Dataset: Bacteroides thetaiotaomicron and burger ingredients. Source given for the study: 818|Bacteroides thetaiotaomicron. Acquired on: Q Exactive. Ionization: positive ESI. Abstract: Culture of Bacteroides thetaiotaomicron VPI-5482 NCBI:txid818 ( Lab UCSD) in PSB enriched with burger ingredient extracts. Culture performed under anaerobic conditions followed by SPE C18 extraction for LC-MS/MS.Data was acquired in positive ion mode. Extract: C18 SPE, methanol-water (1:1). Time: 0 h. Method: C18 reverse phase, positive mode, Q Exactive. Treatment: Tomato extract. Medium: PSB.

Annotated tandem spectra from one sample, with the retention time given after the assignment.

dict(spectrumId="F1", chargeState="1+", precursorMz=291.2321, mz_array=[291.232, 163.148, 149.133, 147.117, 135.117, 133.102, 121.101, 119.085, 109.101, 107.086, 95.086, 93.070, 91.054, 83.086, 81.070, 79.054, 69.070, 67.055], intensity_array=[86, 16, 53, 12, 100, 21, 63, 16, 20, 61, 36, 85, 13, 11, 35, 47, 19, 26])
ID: Composition C19H31O2+; not identified further. RT = 12.1 min.
Fragment ions: 67.055 C5H7+; 69.070 C5H9+; 79.054 C6H7+; 81.070 C6H9+; 83.086 C6H11+; 91.054 C7H7+; 93.070 C7H9+ (loss of C12H22O2); 95.086 C7H11+ (loss of C12H20O2); 107.086 C8H11+ (loss of C11H20O2); 109.101 C8H13+ (loss of C11H18O2); 119.085 C9H11+ (loss of C10H20O2); 121.101 C9H13+ (loss of C10H18O2); 133.102 C10H13+ (loss of C9H18O2); 135.117 C10H15+ (loss of C9H16O2); 147.117 C11H15+ (loss of C8H16O2); 149.133 C11H17+ (loss of C8H14O2); 163.148 C12H19+ (loss of C7H12O2); 291.232 precursor

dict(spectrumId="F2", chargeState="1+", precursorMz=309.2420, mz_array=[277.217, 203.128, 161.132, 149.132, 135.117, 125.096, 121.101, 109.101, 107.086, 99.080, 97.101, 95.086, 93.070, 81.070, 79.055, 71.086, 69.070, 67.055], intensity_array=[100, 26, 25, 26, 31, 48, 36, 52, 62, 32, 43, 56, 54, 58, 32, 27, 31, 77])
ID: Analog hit: FA 18:1;O methyl ester | [M+H-H2O]+ | delta +13.9793 | +O -H2. Ion formula C19H33O3+. Most simply CH2 oxidized to a carbonyl, position undetermined. The link is tentative. RT = 12.0 min.
Fragment ions: 67.055 C5H7+; 69.070 C5H9+; 71.086 C5H11+; 79.055 C6H7+; 81.070 C6H9+; 93.070 C7H9+; 95.086 C7H11+; 97.101 C7H13+; 99.080 C6H11O+; 107.086 C8H11+; 109.101 C8H13+; 121.101 C9H13+ (loss of C10H20O3); 125.096 C8H13O+ (loss of C11H20O2); 135.117 C10H15+ (loss of C9H18O3); 149.132 C11H17+ (loss of C8H16O3); 161.132 C12H17+ (loss of C7H16O3); 277.217 C18H29O2+ (loss of CH4O)

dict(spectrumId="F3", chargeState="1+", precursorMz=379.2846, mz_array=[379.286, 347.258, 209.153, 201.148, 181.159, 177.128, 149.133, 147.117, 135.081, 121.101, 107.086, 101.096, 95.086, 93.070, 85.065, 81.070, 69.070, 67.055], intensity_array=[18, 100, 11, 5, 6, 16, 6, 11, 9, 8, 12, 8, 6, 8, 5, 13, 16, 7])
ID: Composition C23H39O4+; not identified further. RT = 12.4 min.
Fragment ions: 67.055 C5H7+; 69.070 C5H9+; 81.070 C6H9+; 85.065 C5H9O+; 93.070 C7H9+; 95.086 C7H11+; 101.096 C6H13O+; 107.086 C8H11+; 121.101 C9H13+; 135.081 C9H11O+; 147.117 C11H15+; 149.133 C11H17+; 177.128 C12H17O+; 181.159 C12H21O+ (loss of C11H18O3); 201.148 C11H21O3+ (loss of C12H18O); 209.153 C13H21O2+ (loss of C10H18O2); 347.258 C22H35O3+ (loss of CH4O); 379.286 precursor

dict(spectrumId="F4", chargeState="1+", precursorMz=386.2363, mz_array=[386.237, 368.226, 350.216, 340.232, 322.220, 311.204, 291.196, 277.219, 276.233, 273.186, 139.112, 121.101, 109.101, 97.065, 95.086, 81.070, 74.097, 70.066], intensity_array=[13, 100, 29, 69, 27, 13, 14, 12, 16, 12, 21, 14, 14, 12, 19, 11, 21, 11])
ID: Ion C20H36NO4S+, likely [M+H]+ of C20H35NO4S; structure open. RT = 11.5 min.
Fragment ions: 70.066 C4H8N+; 74.097 C4H12N+; 81.070 C6H9+; 95.086 C7H11+; 97.065 C6H9O+; 109.101 C8H13+; 121.101 C9H13+; 139.112 C9H15O+; 273.186 C18H25O2+ (loss of C2H11NO2S); 276.233 C18H30NO+ (loss of C2H6O3S); 277.219 C15H33O2S+ (loss of C5H3NO2); 291.196 C18H27O3+ (loss of C2H9NOS); 311.204 C18H31O2S+ (loss of C2H5NO2); 322.220 C19H32NOS+ (loss of CH2O2 + H2O); 340.232 C19H34NO2S+ (loss of CH2O2); 350.216 C20H32NO2S+ (loss of 2 H2O); 368.226 C20H34NO3S+ (loss of H2O); 386.237 precursor

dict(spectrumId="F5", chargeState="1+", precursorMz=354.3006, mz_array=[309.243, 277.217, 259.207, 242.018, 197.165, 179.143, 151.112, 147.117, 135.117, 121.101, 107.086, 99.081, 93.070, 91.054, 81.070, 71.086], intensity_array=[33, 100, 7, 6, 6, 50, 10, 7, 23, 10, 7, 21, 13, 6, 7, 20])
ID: Composition C21H40NO3+; not identified further. RT = 12.4 min.
Fragment ions: 71.086 C5H11+; 81.070 C6H9+; 91.054 C7H7+; 93.070 C7H9+; 99.081 C6H11O+; 107.086 C8H11+; 121.101 C9H13+; 135.117 C10H15+; 147.117 C11H15+; 151.112 C10H15O+; 179.143 C12H19O+ (loss of C9H21NO2); 259.207 C18H27O+ (loss of C3H13NO2); 277.217 C18H29O2+ (loss of C3H11NO); 309.243 C19H33O3+ (loss of C2H7N)
